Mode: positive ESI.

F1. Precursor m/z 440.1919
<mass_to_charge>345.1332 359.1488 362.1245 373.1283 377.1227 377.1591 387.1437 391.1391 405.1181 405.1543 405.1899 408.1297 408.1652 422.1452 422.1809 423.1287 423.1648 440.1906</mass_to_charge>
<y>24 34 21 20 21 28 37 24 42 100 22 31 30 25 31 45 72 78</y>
The ion is C21H30NO9+. Confidence 0.97. It comes off at 5.0 min.
Peak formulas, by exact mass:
440.1906 C21H30NO9+ (precursor)
423.1648 C21H27O9+ loss of NH3
422.1809 C21H28NO8+ loss of H2O
408.1652 C20H26NO8+ loss of CH4O
405.1543 C21H25O8+ loss of H2O + NH3
387.1437 C21H23O7+ loss of 2 H2O + NH3
377.1591 C20H25O7+ loss of CH5NO2
377.1227 C19H21O8+ loss of C2H9NO
373.1283 C20H21O7+ loss of CH9NO2
359.1488 C20H23O6+ loss of CH7NO3
345.1332 C19H21O6+ loss of C2H9NO3

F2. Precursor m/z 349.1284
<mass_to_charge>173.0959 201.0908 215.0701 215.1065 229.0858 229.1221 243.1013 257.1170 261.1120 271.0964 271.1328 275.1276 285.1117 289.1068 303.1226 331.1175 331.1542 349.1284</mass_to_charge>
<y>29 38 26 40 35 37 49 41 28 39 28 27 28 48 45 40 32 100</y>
The ion is C18H21O7+. Confidence 1.00. It comes off at 4.9 min.
Peak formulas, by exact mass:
349.1284 C18H21O7+ (precursor)
331.1175 C18H19O6+ loss of H2O
303.1226 C17H19O5+ loss of CH2O2
289.1068 C16H17O5+ loss of C2H4O2
285.1117 C17H17O4+ loss of CH2O2 + H2O
275.1276 C16H19O4+ loss of C2H2O3
271.1328 C17H19O3+ loss of CH2O4
271.0964 C16H15O4+ loss of C2H6O3
261.1120 C15H17O4+ loss of C3H4O3
257.1170 C16H17O3+ loss of C2H4O4
243.1013 C15H15O3+
229.1221 C15H17O2+
229.0858 C14H13O3+
215.1065 C14H15O2+
215.0701 C13H11O3+
201.0908 C13H13O2+
173.0959 C12H13O+

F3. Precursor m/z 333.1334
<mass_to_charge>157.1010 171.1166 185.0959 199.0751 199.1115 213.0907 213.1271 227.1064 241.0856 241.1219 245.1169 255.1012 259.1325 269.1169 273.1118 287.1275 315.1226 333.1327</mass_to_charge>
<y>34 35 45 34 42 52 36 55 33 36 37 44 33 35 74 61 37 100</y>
The ion is C18H21O6+. Confidence 0.99. It comes off at 5.1 min.
Peak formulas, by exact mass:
333.1327 C18H21O6+ (precursor)
315.1226 C18H19O5+ loss of H2O
287.1275 C17H19O4+ loss of CH2O2
273.1118 C16H17O4+ loss of C2H4O2
269.1169 C17H17O3+ loss of CH2O2 + H2O
259.1325 C16H19O3+ loss of C2H2O3
255.1012 C16H15O3+ loss of C2H6O3
245.1169 C15H17O3+ loss of C3H4O3
241.1219 C16H17O2+ loss of C2H4O4
241.0856 C15H13O3+ loss of C3H8O3
227.1064 C15H15O2+
213.1271 C15H17O+
213.0907 C14H13O2+
199.1115 C14H15O+
199.0751 C13H11O2+
185.0959 C13H13O+
171.1166 C13H15+
157.1010 C12H13+

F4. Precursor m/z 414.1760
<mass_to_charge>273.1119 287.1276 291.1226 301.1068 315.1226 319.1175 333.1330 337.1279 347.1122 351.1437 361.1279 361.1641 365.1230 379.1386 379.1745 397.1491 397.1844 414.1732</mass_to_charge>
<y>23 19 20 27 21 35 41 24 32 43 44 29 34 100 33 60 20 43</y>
The ion is C19H28NO9+. Confidence 1.00. It comes off at 5.1 min.
Peak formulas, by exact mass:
414.1732 C19H28NO9+ (precursor)
397.1491 C19H25O9+ loss of NH3
379.1386 C19H23O8+ loss of H2O + NH3
365.1230 C18H21O8+ loss of CH7NO
361.1279 C19H21O7+ loss of 2 H2O + NH3
351.1437 C18H23O7+ loss of CH5NO2
347.1122 C18H19O7+ loss of CH9NO2
337.1279 C17H21O7+ loss of C2H7NO2
333.1330 C18H21O6+ loss of CH7NO3
319.1175 C17H19O6+ loss of C2H9NO3
315.1226 C18H19O5+ loss of CH9NO4
301.1068 C17H17O5+
291.1226 C16H19O5+
287.1276 C17H19O4+
273.1119 C16H17O4+

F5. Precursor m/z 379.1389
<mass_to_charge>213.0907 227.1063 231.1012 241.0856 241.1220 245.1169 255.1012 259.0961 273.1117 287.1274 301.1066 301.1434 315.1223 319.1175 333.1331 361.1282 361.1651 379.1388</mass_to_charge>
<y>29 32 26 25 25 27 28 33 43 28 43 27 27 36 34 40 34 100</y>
The ion is C19H23O8+. Confidence 1.00. It comes off at 5.2 min.
Peak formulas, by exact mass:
379.1388 C19H23O8+ (precursor)
361.1282 C19H21O7+ loss of H2O
333.1331 C18H21O6+ loss of CH2O2
319.1175 C17H19O6+ loss of C2H4O2
315.1223 C18H19O5+ loss of CH2O2 + H2O
301.1434 C18H21O4+ loss of CH2O4
301.1066 C17H17O5+ loss of C2H6O3
287.1274 C17H19O4+ loss of C2H4O4
273.1117 C16H17O4+
259.0961 C15H15O4+
255.1012 C16H15O3+
245.1169 C15H17O3+
241.1220 C16H17O2+
241.0856 C15H13O3+
231.1012 C14H15O3+
227.1063 C15H15O2+
213.0907 C14H13O2+

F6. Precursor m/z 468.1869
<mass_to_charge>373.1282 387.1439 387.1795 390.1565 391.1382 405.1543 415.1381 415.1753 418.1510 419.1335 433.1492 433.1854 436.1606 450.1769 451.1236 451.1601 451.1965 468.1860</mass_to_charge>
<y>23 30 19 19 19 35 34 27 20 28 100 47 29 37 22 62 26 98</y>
The ion is C22H30NO10+. Confidence 0.91. It comes off at 5.0 min.
Peak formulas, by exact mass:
468.1860 C22H30NO10+ (precursor)
451.1601 C22H27O10+ loss of NH3
433.1492 C22H25O9+ loss of H2O + NH3
419.1335 C21H23O9+ loss of CH7NO
415.1381 C22H23O8+ loss of 2 H2O + NH3
405.1543 C21H25O8+ loss of CH5NO2
391.1382 C20H23O8+ loss of C2H7NO2
387.1439 C21H23O7+ loss of CH7NO3
373.1282 C20H21O7+ loss of C2H9NO3

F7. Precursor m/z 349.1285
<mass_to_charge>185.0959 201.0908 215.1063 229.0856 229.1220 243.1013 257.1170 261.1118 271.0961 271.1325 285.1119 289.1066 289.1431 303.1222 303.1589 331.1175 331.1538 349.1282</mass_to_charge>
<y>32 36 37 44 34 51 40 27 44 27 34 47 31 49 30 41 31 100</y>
The ion is C18H21O7+. Confidence 1.00. It comes off at 5.0 min.
Peak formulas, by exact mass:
349.1282 C18H21O7+ (precursor)
331.1175 C18H19O6+ loss of H2O
303.1222 C17H19O5+ loss of CH2O2
289.1066 C16H17O5+ loss of C2H4O2
285.1119 C17H17O4+ loss of CH2O2 + H2O
271.1325 C17H19O3+ loss of CH2O4
271.0961 C16H15O4+ loss of C2H6O3
261.1118 C15H17O4+ loss of C3H4O3
257.1170 C16H17O3+ loss of C2H4O4
243.1013 C15H15O3+
229.1220 C15H17O2+
229.0856 C14H13O3+
215.1063 C14H15O2+
201.0908 C13H13O2+
185.0959 C13H13O+

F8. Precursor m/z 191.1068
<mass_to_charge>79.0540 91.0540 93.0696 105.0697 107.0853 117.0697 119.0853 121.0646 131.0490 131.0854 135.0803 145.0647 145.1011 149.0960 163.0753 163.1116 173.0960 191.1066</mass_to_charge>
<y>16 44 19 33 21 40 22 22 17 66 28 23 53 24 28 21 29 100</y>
The ion is C12H15O2+. Confidence 1.00. It comes off at 5.0 min.
Peak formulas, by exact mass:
191.1066 C12H15O2+ (precursor)
173.0960 C12H13O+ loss of H2O
163.1116 C11H15O+ loss of CO
163.0753 C10H11O2+ loss of C2H4
149.0960 C10H13O+ loss of C2H2O
145.1011 C11H13+ loss of CH2O2
145.0647 C10H9O+ loss of C2H6O
135.0803 C9H11O+ loss of C3H4O
131.0854 C10H11+ loss of C2H4O2
131.0490 C9H7O+ loss of C3H8O
121.0646 C8H9O+ loss of C4H6O
119.0853 C9H11+ loss of C3H4O2
117.0697 C9H9+ loss of C3H6O2
107.0853 C8H11+ loss of C4H4O2
105.0697 C8H9+ loss of C4H6O2
93.0696 C7H9+ loss of C5H6O2
91.0540 C7H7+
79.0540 C6H7+

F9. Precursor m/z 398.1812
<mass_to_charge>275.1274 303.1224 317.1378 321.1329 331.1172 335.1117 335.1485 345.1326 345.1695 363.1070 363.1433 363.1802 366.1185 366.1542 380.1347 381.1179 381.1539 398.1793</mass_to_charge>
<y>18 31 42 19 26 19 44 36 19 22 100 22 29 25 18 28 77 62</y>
The ion is C19H28NO8+. Confidence 1.00. It comes off at 5.1 min.
Peak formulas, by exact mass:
398.1793 C19H28NO8+ (precursor)
381.1539 C19H25O8+ loss of NH3
366.1542 C18H24NO7+ loss of CH4O
363.1433 C19H23O7+ loss of H2O + NH3
345.1326 C19H21O6+ loss of 2 H2O + NH3
335.1485 C18H23O6+ loss of CH5NO2
335.1117 C17H19O7+ loss of C2H9NO
331.1172 C18H19O6+ loss of CH9NO2
321.1329 C17H21O6+ loss of C2H7NO2
317.1378 C18H21O5+ loss of CH7NO3
303.1224 C17H19O5+ loss of C2H9NO3
275.1274 C16H19O4+

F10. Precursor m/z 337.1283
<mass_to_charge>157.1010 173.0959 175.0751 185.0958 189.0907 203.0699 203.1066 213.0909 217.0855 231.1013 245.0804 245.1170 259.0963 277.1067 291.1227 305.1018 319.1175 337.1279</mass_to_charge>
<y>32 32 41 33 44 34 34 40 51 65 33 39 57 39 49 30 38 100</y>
The ion is C17H21O7+. Confidence 0.99. It comes off at 4.9 min.
Peak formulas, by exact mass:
337.1279 C17H21O7+ (precursor)
319.1175 C17H19O6+ loss of H2O
305.1018 C16H17O6+ loss of CH4O
291.1227 C16H19O5+ loss of CH2O2
277.1067 C15H17O5+ loss of C2H4O2
259.0963 C15H15O4+ loss of C2H6O3
245.1170 C15H17O3+ loss of C2H4O4
245.0804 C14H13O4+ loss of C3H8O3
231.1013 C14H15O3+
217.0855 C13H13O3+
213.0909 C14H13O2+
203.1066 C13H15O2+
203.0699 C12H11O3+
189.0907 C12H13O2+
185.0958 C13H13O+
175.0751 C11H11O2+
173.0959 C12H13O+
157.1010 C12H13+

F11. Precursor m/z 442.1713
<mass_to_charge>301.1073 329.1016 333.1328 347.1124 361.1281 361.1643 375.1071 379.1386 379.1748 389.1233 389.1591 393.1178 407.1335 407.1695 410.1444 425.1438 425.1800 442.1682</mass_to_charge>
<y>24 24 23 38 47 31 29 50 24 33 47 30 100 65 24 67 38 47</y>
The ion is C20H28NO10+. Confidence 0.99. It comes off at 4.9 min.
Peak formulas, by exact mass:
442.1682 C20H28NO10+ (precursor)
425.1438 C20H25O10+ loss of NH3
410.1444 C19H24NO9+ loss of CH4O
407.1335 C20H23O9+ loss of H2O + NH3
393.1178 C19H21O9+ loss of CH7NO
389.1233 C20H21O8+ loss of 2 H2O + NH3
379.1386 C19H23O8+ loss of CH5NO2
375.1071 C19H19O8+ loss of CH9NO2
361.1281 C19H21O7+ loss of CH7NO3
347.1124 C18H19O7+ loss of C2H9NO3
333.1328 C18H21O6+
329.1016 C18H17O6+
301.1073 C17H17O5+

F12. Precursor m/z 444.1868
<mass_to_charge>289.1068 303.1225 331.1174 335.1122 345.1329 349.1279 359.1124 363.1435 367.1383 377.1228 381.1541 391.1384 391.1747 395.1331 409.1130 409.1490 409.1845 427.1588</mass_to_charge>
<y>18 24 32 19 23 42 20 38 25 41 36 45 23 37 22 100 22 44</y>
Ion C20H30NO10+, likely [M+NH4]+ of C20H26O10; structure open. Confidence 0.98. It comes off at 5.1 min.
Peak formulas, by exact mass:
427.1588 C20H27O10+ loss of NH3
409.1490 C20H25O9+ loss of H2O + NH3
395.1331 C19H23O9+ loss of CH7NO
391.1384 C20H23O8+ loss of 2 H2O + NH3
381.1541 C19H25O8+ loss of CH5NO2
377.1228 C19H21O8+ loss of CH9NO2
367.1383 C18H23O8+ loss of C2H7NO2
363.1435 C19H23O7+ loss of CH7NO3
359.1124 C19H19O7+ loss of CH11NO3
349.1279 C18H21O7+ loss of C2H9NO3
345.1329 C19H21O6+ loss of CH9NO4
335.1122 C17H19O7+
331.1174 C18H19O6+
303.1225 C17H19O5+

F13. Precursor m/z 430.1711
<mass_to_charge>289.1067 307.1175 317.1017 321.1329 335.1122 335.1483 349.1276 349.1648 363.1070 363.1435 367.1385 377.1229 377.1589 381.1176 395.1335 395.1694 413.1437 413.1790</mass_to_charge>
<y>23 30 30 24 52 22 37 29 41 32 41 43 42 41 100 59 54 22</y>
Ion C19H28NO10+, likely [M+NH4]+ of C19H24O10; structure open. Confidence 0.98. It comes off at 5.1 min.
Peak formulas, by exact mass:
413.1437 C19H25O10+ loss of NH3
395.1335 C19H23O9+ loss of H2O + NH3
381.1176 C18H21O9+ loss of CH7NO
377.1229 C19H21O8+ loss of 2 H2O + NH3
367.1385 C18H23O8+ loss of CH5NO2
363.1070 C18H19O8+ loss of CH9NO2
349.1276 C18H21O7+ loss of CH7NO3
335.1483 C18H23O6+ loss of CH5NO4
335.1122 C17H19O7+ loss of C2H9NO3
321.1329 C17H21O6+
317.1017 C17H17O6+
307.1175 C16H19O6+
289.1067 C16H17O5+

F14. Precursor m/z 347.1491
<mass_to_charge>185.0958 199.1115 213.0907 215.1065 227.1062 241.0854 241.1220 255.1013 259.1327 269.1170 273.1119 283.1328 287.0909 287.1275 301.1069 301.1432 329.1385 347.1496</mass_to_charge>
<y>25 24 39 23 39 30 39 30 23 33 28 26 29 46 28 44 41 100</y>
The ion is C19H23O6+. Confidence 1.00. It comes off at 5.0 min.
Peak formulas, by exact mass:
347.1496 C19H23O6+ (precursor)
329.1385 C19H21O5+ loss of H2O
301.1432 C18H21O4+ loss of CH2O2
301.1069 C17H17O5+ loss of C2H6O
287.1275 C17H19O4+ loss of C2H4O2
287.0909 C16H15O5+ loss of C3H8O
283.1328 C18H19O3+ loss of CH2O2 + H2O
273.1119 C16H17O4+ loss of C3H6O2
269.1170 C17H17O3+ loss of C2H6O3
259.1327 C16H19O3+ loss of C3H4O3
255.1013 C16H15O3+ loss of C3H8O3
241.1220 C16H17O2+
241.0854 C15H13O3+
227.1062 C15H15O2+
215.1065 C14H15O2+
213.0907 C14H13O2+
199.1115 C14H15O+
185.0958 C13H13O+

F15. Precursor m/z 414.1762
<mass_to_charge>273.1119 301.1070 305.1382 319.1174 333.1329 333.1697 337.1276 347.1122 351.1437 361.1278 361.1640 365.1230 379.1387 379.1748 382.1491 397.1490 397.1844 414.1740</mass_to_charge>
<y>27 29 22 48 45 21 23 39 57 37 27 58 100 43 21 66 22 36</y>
The ion is C19H28NO9+. Confidence 1.00. It comes off at 5.2 min.
Peak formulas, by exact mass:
414.1740 C19H28NO9+ (precursor)
397.1490 C19H25O9+ loss of NH3
382.1491 C18H24NO8+ loss of CH4O
379.1387 C19H23O8+ loss of H2O + NH3
365.1230 C18H21O8+ loss of CH7NO
361.1278 C19H21O7+ loss of 2 H2O + NH3
351.1437 C18H23O7+ loss of CH5NO2
347.1122 C18H19O7+ loss of CH9NO2
337.1276 C17H21O7+ loss of C2H7NO2
333.1329 C18H21O6+ loss of CH7NO3
319.1174 C17H19O6+ loss of C2H9NO3
305.1382 C17H21O5+
301.1070 C17H17O5+
273.1119 C16H17O4+

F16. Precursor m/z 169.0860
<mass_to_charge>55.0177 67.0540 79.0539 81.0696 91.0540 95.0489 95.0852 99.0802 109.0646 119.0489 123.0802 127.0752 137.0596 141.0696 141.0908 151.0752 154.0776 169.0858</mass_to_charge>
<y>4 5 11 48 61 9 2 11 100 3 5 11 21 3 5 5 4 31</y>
The ion is C9H13O3+. Confidence 1.00. It comes off at 5.0 min.
Peak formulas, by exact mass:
169.0858 C9H13O3+ (precursor)
151.0752 C9H11O2+ loss of H2O
141.0908 C8H13O2+ loss of CO
137.0596 C8H9O2+ loss of CH4O
127.0752 C7H11O2+ loss of C2H2O
123.0802 C8H11O+ loss of CH2O2
109.0646 C7H9O+ loss of C2H4O2
99.0802 C6H11O+ loss of C3H2O2
95.0489 C6H7O+ loss of C3H6O2
91.0540 C7H7+ loss of C2H6O3
81.0696 C6H9+ loss of C3H4O3
79.0539 C6H7+ loss of C3H6O3
67.0540 C5H7+

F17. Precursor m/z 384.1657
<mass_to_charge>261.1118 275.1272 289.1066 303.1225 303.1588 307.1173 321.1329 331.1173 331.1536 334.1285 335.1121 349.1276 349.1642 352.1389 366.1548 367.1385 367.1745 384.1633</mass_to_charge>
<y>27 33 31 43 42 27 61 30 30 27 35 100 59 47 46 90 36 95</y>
The ion is C18H26NO8+. Confidence 1.00. It comes off at 5.0 min.
Peak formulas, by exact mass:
384.1633 C18H26NO8+ (precursor)
367.1385 C18H23O8+ loss of NH3
366.1548 C18H24NO7+ loss of H2O
352.1389 C17H22NO7+ loss of CH4O
349.1276 C18H21O7+ loss of H2O + NH3
335.1121 C17H19O7+ loss of CH7NO
334.1285 C17H20NO6+ loss of CH6O2
331.1173 C18H19O6+ loss of 2 H2O + NH3
321.1329 C17H21O6+ loss of CH5NO2
307.1173 C16H19O6+ loss of C2H7NO2
303.1225 C17H19O5+ loss of CH7NO3
289.1066 C16H17O5+ loss of C2H9NO3
275.1272 C16H19O4+
261.1118 C15H17O4+

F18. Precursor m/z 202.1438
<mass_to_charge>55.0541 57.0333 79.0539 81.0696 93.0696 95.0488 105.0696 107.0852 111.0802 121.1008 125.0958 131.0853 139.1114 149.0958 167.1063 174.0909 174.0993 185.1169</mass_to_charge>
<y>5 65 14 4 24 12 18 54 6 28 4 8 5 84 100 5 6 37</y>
Ion C10H20NO3+, likely [M+NH4]+ of C10H16O3; structure open. Class: Lactones. Confidence 0.95. It comes off at 5.2 min.
Structure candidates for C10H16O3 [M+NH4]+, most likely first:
CC(=O)CCCCC1CCC(=O)O1 (in silico) 0.17
CC(=O)CCC1CC(=O)OC1(C)C 0.03
6,6-dimethyl-5-(2-oxopropyl)oxan-2-one, CC(=O)CC1CCC(=O)OC1(C)C 0.03
something else 0.77
Peak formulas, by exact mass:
185.1169 C10H17O3+ loss of NH3
167.1063 C10H15O2+ loss of H2O + NH3
149.0958 C10H13O+ loss of 2 H2O + NH3
139.1114 C9H15O+ loss of CH5NO2
131.0853 C10H11+ loss of H9NO3
125.0958 C8H13O+ loss of C2H7NO2
121.1008 C9H13+ loss of CH7NO3
111.0802 C7H11O+ loss of C3H9NO2
107.0852 C8H11+ loss of C2H9NO3
105.0696 C8H9+ loss of C2H11NO3
95.0488 C6H7O+
93.0696 C7H9+
81.0696 C6H9+
79.0539 C6H7+
57.0333 C3H5O+
55.0541 C4H7+

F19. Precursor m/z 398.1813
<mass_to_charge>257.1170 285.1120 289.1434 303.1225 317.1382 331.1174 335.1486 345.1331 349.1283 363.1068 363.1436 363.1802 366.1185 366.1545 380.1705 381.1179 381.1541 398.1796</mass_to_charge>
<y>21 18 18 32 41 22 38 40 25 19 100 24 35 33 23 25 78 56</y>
The ion is C19H28NO8+. Confidence 1.00. It comes off at 5.2 min.
Peak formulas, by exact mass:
398.1796 C19H28NO8+ (precursor)
381.1541 C19H25O8+ loss of NH3
380.1705 C19H26NO7+ loss of H2O
366.1545 C18H24NO7+ loss of CH4O
363.1436 C19H23O7+ loss of H2O + NH3
349.1283 C18H21O7+ loss of CH7NO
345.1331 C19H21O6+ loss of 2 H2O + NH3
335.1486 C18H23O6+ loss of CH5NO2
331.1174 C18H19O6+ loss of CH9NO2
317.1382 C18H21O5+ loss of CH7NO3
303.1225 C17H19O5+ loss of C2H9NO3
289.1434 C17H21O4+
285.1120 C17H17O4+
257.1170 C16H17O3+

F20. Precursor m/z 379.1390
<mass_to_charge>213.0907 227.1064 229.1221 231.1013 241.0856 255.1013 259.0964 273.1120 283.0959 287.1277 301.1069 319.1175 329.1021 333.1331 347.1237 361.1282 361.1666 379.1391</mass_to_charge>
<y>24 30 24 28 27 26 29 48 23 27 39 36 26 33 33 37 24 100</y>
The ion is C19H23O8+. Confidence 1.00. It comes off at 5.0 min.
Peak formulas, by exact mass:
379.1391 C19H23O8+ (precursor)
361.1282 C19H21O7+ loss of H2O
333.1331 C18H21O6+ loss of CH2O2
329.1021 C18H17O6+ loss of CH6O2
319.1175 C17H19O6+ loss of C2H4O2
301.1069 C17H17O5+ loss of C2H6O3
287.1277 C17H19O4+ loss of C2H4O4
283.0959 C17H15O4+ loss of C2H8O4
273.1120 C16H17O4+
259.0964 C15H15O4+
255.1013 C16H15O3+
241.0856 C15H13O3+
231.1013 C14H15O3+
229.1221 C15H17O2+
227.1064 C15H15O2+
213.0907 C14H13O2+

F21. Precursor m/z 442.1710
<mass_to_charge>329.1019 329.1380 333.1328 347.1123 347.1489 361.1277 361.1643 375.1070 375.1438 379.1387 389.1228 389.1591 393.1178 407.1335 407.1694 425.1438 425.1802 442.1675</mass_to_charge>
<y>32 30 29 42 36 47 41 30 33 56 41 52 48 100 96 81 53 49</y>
The ion is C20H28NO10+. Confidence 0.99. It comes off at 5.1 min.
Peak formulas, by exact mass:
442.1675 C20H28NO10+ (precursor)
425.1438 C20H25O10+ loss of NH3
407.1335 C20H23O9+ loss of H2O + NH3
393.1178 C19H21O9+ loss of CH7NO
389.1228 C20H21O8+ loss of 2 H2O + NH3
379.1387 C19H23O8+ loss of CH5NO2
375.1070 C19H19O8+ loss of CH9NO2
361.1277 C19H21O7+ loss of CH7NO3
347.1489 C19H23O6+ loss of CH5NO4
347.1123 C18H19O7+ loss of C2H9NO3
333.1328 C18H21O6+
329.1380 C19H21O5+
329.1019 C18H17O6+

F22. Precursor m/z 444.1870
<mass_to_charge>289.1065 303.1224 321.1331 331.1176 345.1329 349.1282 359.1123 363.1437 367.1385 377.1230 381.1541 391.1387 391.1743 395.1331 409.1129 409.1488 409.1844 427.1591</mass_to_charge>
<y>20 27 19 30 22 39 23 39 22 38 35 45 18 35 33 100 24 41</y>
Ion C20H30NO10+, likely [M+NH4]+ of C20H26O10; structure open. Confidence 0.99. It comes off at 4.9 min.
Peak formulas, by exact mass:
427.1591 C20H27O10+ loss of NH3
409.1488 C20H25O9+ loss of H2O + NH3
395.1331 C19H23O9+ loss of CH7NO
391.1387 C20H23O8+ loss of 2 H2O + NH3
381.1541 C19H25O8+ loss of CH5NO2
377.1230 C19H21O8+ loss of CH9NO2
367.1385 C18H23O8+ loss of C2H7NO2
363.1437 C19H23O7+ loss of CH7NO3
359.1123 C19H19O7+ loss of CH11NO3
349.1282 C18H21O7+ loss of C2H9NO3
345.1329 C19H21O6+ loss of CH9NO4
331.1176 C18H19O6+
321.1331 C17H21O6+
303.1224 C17H19O5+

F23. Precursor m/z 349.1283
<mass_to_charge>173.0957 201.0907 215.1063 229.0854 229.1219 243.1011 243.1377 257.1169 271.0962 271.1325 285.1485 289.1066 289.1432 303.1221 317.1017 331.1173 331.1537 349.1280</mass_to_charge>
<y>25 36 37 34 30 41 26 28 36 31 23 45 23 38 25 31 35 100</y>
The ion is C18H21O7+. May be an in-source fragment. Confidence 0.97. It comes off at 5.2 min.
Peak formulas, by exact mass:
349.1280 C18H21O7+ (precursor)
331.1173 C18H19O6+ loss of H2O
317.1017 C17H17O6+ loss of CH4O
303.1221 C17H19O5+ loss of CH2O2
289.1066 C16H17O5+ loss of C2H4O2
271.1325 C17H19O3+ loss of CH2O4
271.0962 C16H15O4+ loss of C2H6O3
257.1169 C16H17O3+ loss of C2H4O4
243.1377 C16H19O2+
243.1011 C15H15O3+
229.1219 C15H17O2+
229.0854 C14H13O3+
215.1063 C14H15O2+
201.0907 C13H13O2+
173.0957 C12H13O+

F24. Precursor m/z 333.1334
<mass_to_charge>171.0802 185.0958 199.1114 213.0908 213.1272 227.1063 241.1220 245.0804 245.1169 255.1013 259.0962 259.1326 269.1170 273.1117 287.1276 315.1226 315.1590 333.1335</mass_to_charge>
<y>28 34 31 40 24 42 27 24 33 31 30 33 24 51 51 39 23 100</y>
The ion is C18H21O6+. Confidence 0.99. It comes off at 5.0 min.
Peak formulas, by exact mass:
333.1335 C18H21O6+ (precursor)
315.1226 C18H19O5+ loss of H2O
287.1276 C17H19O4+ loss of CH2O2
273.1117 C16H17O4+ loss of C2H4O2
269.1170 C17H17O3+ loss of CH2O2 + H2O
259.1326 C16H19O3+ loss of C2H2O3
259.0962 C15H15O4+ loss of C3H6O2
255.1013 C16H15O3+ loss of C2H6O3
245.1169 C15H17O3+ loss of C3H4O3
245.0804 C14H13O4+ loss of C4H8O2
241.1220 C16H17O2+ loss of C2H4O4
227.1063 C15H15O2+
213.1272 C15H17O+
213.0908 C14H13O2+
199.1114 C14H15O+
185.0958 C13H13O+
171.0802 C12H11O+

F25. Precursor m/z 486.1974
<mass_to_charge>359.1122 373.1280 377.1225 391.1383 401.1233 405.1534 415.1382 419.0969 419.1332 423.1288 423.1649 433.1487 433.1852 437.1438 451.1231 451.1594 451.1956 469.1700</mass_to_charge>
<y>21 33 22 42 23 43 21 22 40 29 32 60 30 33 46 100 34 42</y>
Ion C22H32NO11+, likely [M+NH4]+ of C22H28O11; structure open. Confidence 0.98. It comes off at 4.9 min.
Peak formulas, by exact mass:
469.1700 C22H29O11+ loss of NH3
451.1594 C22H27O10+ loss of H2O + NH3
437.1438 C21H25O10+ loss of CH7NO
433.1487 C22H25O9+ loss of 2 H2O + NH3
423.1649 C21H27O9+ loss of CH5NO2
423.1288 C20H23O10+ loss of C2H9NO
419.1332 C21H23O9+ loss of CH9NO2
415.1382 C22H23O8+ loss of H9NO3
405.1534 C21H25O8+ loss of CH7NO3
401.1233 C21H21O8+ loss of CH11NO3
391.1383 C20H23O8+ loss of C2H9NO3
377.1225 C19H21O8+
373.1280 C20H21O7+
359.1122 C19H19O7+

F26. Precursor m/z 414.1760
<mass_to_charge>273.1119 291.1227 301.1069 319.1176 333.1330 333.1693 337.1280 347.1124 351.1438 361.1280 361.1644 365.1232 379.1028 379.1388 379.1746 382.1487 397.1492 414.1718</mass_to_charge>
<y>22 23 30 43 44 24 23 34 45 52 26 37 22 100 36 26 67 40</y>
The ion is C19H28NO9+. Confidence 1.00. It comes off at 4.9 min.
Peak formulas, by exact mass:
414.1718 C19H28NO9+ (precursor)
397.1492 C19H25O9+ loss of NH3
382.1487 C18H24NO8+ loss of CH4O
379.1388 C19H23O8+ loss of H2O + NH3
365.1232 C18H21O8+ loss of CH7NO
361.1280 C19H21O7+ loss of 2 H2O + NH3
351.1438 C18H23O7+ loss of CH5NO2
347.1124 C18H19O7+ loss of CH9NO2
337.1280 C17H21O7+ loss of C2H7NO2
333.1330 C18H21O6+ loss of CH7NO3
319.1176 C17H19O6+ loss of C2H9NO3
301.1069 C17H17O5+
291.1227 C16H19O5+
273.1119 C16H17O4+

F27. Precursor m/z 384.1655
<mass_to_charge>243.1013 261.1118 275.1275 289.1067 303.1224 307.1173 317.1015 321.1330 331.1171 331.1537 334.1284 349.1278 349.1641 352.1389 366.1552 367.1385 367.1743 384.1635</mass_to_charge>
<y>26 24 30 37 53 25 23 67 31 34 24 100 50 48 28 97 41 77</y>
The ion is C18H26NO8+. Confidence 1.00. It comes off at 5.1 min.
Peak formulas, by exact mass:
384.1635 C18H26NO8+ (precursor)
367.1385 C18H23O8+ loss of NH3
352.1389 C17H22NO7+ loss of CH4O
349.1278 C18H21O7+ loss of H2O + NH3
334.1284 C17H20NO6+ loss of CH6O2
331.1171 C18H19O6+ loss of 2 H2O + NH3
321.1330 C17H21O6+ loss of CH5NO2
317.1015 C17H17O6+ loss of CH9NO2
307.1173 C16H19O6+ loss of C2H7NO2
303.1224 C17H19O5+ loss of CH7NO3
289.1067 C16H17O5+ loss of C2H9NO3
275.1275 C16H19O4+
261.1118 C15H17O4+
243.1013 C15H15O3+

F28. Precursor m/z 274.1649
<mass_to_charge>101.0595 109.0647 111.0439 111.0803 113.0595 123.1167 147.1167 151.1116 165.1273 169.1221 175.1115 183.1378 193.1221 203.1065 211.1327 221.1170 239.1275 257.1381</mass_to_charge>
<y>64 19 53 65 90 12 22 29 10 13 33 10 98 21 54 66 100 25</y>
The ion is C13H24NO5+. Confidence 1.00. It comes off at 4.9 min.
Peak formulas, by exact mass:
257.1381 C13H21O5+ loss of NH3
239.1275 C13H19O4+ loss of H2O + NH3
221.1170 C13H17O3+ loss of 2 H2O + NH3
211.1327 C12H19O3+ loss of CH5NO2
203.1065 C13H15O2+ loss of H9NO3
193.1221 C12H17O2+ loss of CH7NO3
183.1378 C11H19O2+ loss of C2H5NO3
175.1115 C12H15O+ loss of CH9NO4
169.1221 C10H17O2+
165.1273 C11H17O+
151.1116 C10H15O+
147.1167 C11H15+
123.1167 C9H15+
113.0595 C6H9O2+
111.0803 C7H11O+
111.0439 C6H7O2+
109.0647 C7H9O+
101.0595 C5H9O2+

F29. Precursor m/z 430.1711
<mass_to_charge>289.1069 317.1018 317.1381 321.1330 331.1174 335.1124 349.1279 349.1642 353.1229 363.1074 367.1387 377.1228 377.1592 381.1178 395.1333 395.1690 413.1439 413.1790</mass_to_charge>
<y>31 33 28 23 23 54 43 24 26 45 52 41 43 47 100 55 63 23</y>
Ion C19H28NO10+, likely [M+NH4]+ of C19H24O10; structure open. Confidence 0.95. It comes off at 5.0 min.
Peak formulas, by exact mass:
413.1439 C19H25O10+ loss of NH3
395.1333 C19H23O9+ loss of H2O + NH3
381.1178 C18H21O9+ loss of CH7NO
377.1228 C19H21O8+ loss of 2 H2O + NH3
367.1387 C18H23O8+ loss of CH5NO2
363.1074 C18H19O8+ loss of CH9NO2
353.1229 C17H21O8+ loss of C2H7NO2
349.1279 C18H21O7+ loss of CH7NO3
335.1124 C17H19O7+ loss of C2H9NO3
331.1174 C18H19O6+ loss of CH9NO4
321.1330 C17H21O6+
317.1381 C18H21O5+
317.1018 C17H17O6+
289.1069 C16H17O5+

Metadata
MS platform: Orbitrap Fusion Lumos
Sample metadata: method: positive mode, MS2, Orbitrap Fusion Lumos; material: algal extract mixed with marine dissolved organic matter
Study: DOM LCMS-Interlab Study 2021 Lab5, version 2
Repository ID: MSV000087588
